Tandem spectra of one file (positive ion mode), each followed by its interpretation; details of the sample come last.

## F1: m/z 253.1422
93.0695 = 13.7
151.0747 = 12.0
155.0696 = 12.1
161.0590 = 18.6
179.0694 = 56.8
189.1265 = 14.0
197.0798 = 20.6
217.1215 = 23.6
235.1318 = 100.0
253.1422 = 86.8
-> Ion formula C14H21O4+; adduct and structure open. Estimated probability 1.00. It comes off at 368 s.
Assigned peaks: 253.1422 C14H21O4+ precursor; 235.1318 C14H19O3+ loss of H2O; 217.1215 C14H17O2+ loss of 2 H2O; 197.0798 C10H13O4+ loss of C4H8; 189.1265 C13H17O+ loss of CH2O2 + H2O; 179.0694 C10H11O3+ loss of C4H10O; 155.0696 C8H11O3+ loss of C6H10O; 151.0747 C9H11O2+; 93.0695 C7H9+

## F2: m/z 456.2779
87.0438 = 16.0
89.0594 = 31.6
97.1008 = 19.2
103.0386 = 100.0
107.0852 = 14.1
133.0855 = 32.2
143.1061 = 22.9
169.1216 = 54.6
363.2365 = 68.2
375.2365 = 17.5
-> Likely formula C20H38O10 ([M+NH4]+, ion C20H42NO10+). Estimated probability 0.97. It comes off at 368 s.
Assigned peaks: 375.2365 C19H35O7+ loss of CH7NO3; 363.2365 C18H35O7+ loss of C2H7NO3; 169.1216 C10H17O2+; 143.1061 C8H15O2+; 133.0855 C6H13O3+; 107.0852 C8H11+; 103.0386 C4H7O3+; 97.1008 C7H13+; 89.0594 C4H9O2+; 87.0438 C4H7O2+

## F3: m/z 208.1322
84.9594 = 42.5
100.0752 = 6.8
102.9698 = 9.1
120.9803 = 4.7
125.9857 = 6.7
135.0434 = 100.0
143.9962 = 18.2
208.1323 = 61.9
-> Ion formula C12H18NO2+; adduct and structure open. Estimated probability 1.00. It comes off at 369 s.
Assigned peaks: 208.1323 C12H18NO2+ precursor; 135.0434 C8H7O2+ loss of C4H11N; 100.0752 C5H10NO+

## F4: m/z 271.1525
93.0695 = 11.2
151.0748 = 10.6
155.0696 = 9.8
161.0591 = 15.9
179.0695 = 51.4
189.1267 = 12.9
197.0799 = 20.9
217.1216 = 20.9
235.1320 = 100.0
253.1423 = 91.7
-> Ion formula C14H23O5+; adduct and structure open. Estimated probability 1.00. It comes off at 370 s.
Assigned peaks: 253.1423 C14H21O4+ loss of H2O; 235.1320 C14H19O3+ loss of 2 H2O; 217.1216 C14H17O2+ loss of 3 H2O; 197.0799 C10H13O4+ loss of C4H10O; 189.1267 C13H17O+ loss of CH6O4; 155.0696 C8H11O3+; 151.0748 C9H11O2+; 93.0695 C7H9+

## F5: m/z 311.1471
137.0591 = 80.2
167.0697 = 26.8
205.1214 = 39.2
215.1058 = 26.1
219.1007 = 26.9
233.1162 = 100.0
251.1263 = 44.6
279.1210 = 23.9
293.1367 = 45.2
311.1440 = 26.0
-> Ion formula C16H23O6+; adduct and structure open. Estimated probability 1.00. It comes off at 372 s.
Assigned peaks: 311.1440 C16H23O6+ precursor; 293.1367 C16H21O5+ loss of H2O; 279.1210 C15H19O5+ loss of CH4O; 251.1263 C14H19O4+ loss of C2H4O2; 233.1162 C14H17O3+ loss of C2H6O3; 219.1007 C13H15O3+ loss of C3H8O3; 215.1058 C14H15O2+ loss of C2H8O4; 205.1214 C13H17O2+; 167.0697 C9H11O3+; 137.0591 C8H9O2+

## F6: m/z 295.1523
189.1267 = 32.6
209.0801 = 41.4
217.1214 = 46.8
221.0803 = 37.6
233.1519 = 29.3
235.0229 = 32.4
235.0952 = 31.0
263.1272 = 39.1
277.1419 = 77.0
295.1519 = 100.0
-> Likely formula C16H22O5 ([M+H]+, ion C16H23O5+). Estimated probability 0.84. It comes off at 373 s.
Assigned peaks: 295.1519 C16H23O5+ precursor; 277.1419 C16H21O4+ loss of H2O; 263.1272 C15H19O4+ loss of CH4O; 235.0952 C13H15O4+ loss of C3H8O; 233.1519 C15H21O2+ loss of CH2O3; 221.0803 C12H13O4+ loss of C4H10O; 217.1214 C14H17O2+ loss of C2H6O3; 209.0801 C11H13O4+ loss of C5H10O; 189.1267 C13H17O+

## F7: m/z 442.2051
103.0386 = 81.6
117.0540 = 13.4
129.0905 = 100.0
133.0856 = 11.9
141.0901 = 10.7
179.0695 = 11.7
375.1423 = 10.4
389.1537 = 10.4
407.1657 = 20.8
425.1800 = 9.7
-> Likely formula C21H28O9 ([M+NH4]+, ion C21H32NO9+). Estimated probability 0.93. It comes off at 374 s.
Assigned peaks: 425.1800 C21H29O9+ loss of NH3; 375.1423 C20H23O7+ loss of CH9NO2; 179.0695 C10H11O3+; 141.0901 C8H13O2+; 133.0856 C6H13O3+; 129.0905 C7H13O2+; 117.0540 C5H9O3+; 103.0386 C4H7O3+

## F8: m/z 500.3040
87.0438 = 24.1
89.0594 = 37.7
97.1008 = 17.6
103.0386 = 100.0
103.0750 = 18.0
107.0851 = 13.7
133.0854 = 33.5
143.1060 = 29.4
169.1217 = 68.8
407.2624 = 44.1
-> Likely formula C22H42O11 ([M+NH4]+, ion C22H46NO11+). Class: Carboxylic acids and derivatives. Estimated probability 0.94. It comes off at 375 s.
Assigned peaks: 407.2624 C20H39O8+ loss of C2H7NO3; 169.1217 C10H17O2+; 143.1060 C8H15O2+; 133.0854 C6H13O3+; 107.0851 C8H11+; 103.0750 C5H11O2+; 103.0386 C4H7O3+; 97.1008 C7H13+; 89.0594 C4H9O2+; 87.0438 C4H7O2+

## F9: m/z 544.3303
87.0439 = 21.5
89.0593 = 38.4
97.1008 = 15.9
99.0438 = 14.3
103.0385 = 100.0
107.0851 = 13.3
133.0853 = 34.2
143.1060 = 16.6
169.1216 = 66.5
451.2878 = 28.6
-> Likely formula C24H46O12 ([M+NH4]+, ion C24H50NO12+). Estimated probability 0.95. It comes off at 382 s.
Assigned peaks: 451.2878 C22H43O9+ loss of C2H7NO3; 169.1216 C10H17O2+; 143.1060 C8H15O2+; 133.0853 C6H13O3+; 107.0851 C8H11+; 103.0385 C4H7O3+; 99.0438 C5H7O2+; 97.1008 C7H13+; 89.0593 C4H9O2+; 87.0439 C4H7O2+

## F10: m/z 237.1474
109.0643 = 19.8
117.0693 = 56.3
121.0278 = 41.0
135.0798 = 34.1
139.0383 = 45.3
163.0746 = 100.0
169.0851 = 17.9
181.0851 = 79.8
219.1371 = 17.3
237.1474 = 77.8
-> Ion formula C14H21O3+; adduct and structure open. Estimated probability 0.99. It comes off at 385 s.
Assigned peaks: 237.1474 C14H21O3+ precursor; 219.1371 C14H19O2+ loss of H2O; 181.0851 C10H13O3+ loss of C4H8; 169.0851 C9H13O3+ loss of C5H8; 163.0746 C10H11O2+ loss of C4H10O; 139.0383 C7H7O3+ loss of C7H14; 135.0798 C9H11O+; 121.0278 C7H5O2+; 117.0693 C9H9+; 109.0643 C7H9O+

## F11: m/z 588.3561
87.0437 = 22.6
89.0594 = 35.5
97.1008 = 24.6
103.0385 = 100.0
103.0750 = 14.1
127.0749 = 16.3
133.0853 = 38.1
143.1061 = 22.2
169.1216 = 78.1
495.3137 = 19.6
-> Likely formula C26H50O13 ([M+NH4]+, ion C26H54NO13+). Estimated probability 0.93. It comes off at 388 s.
Assigned peaks: 495.3137 C24H47O10+ loss of C2H7NO3; 169.1216 C10H17O2+; 143.1061 C8H15O2+; 133.0853 C6H13O3+; 127.0749 C7H11O2+; 103.0750 C5H11O2+; 103.0385 C4H7O3+; 97.1008 C7H13+; 89.0594 C4H9O2+; 87.0437 C4H7O2+

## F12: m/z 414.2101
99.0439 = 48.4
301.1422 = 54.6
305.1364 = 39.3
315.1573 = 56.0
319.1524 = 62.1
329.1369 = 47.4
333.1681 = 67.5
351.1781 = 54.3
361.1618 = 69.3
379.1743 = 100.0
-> Likely formula C20H28O8 ([M+NH4]+, ion C20H32NO8+). Estimated probability 0.95. It comes off at 389 s.
Assigned peaks: 379.1743 C20H27O7+ loss of H2O + NH3; 361.1618 C20H25O6+ loss of 2 H2O + NH3; 351.1781 C19H27O6+ loss of CH5NO2; 333.1681 C19H25O5+ loss of CH7NO3; 329.1369 C19H21O5+ loss of CH11NO3; 319.1524 C18H23O5+ loss of C2H9NO3; 315.1573 C19H23O4+ loss of CH9NO4; 305.1364 C17H21O5+; 301.1422 C18H21O4+; 99.0439 C5H7O2+

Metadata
Source given for the study: environmental samples
MS platform: Q Exactive
Method: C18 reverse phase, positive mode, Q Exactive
Material: soil dissolved organic matter
Extract: solid phase extraction (PPL), methanol
Title: Soil DOM
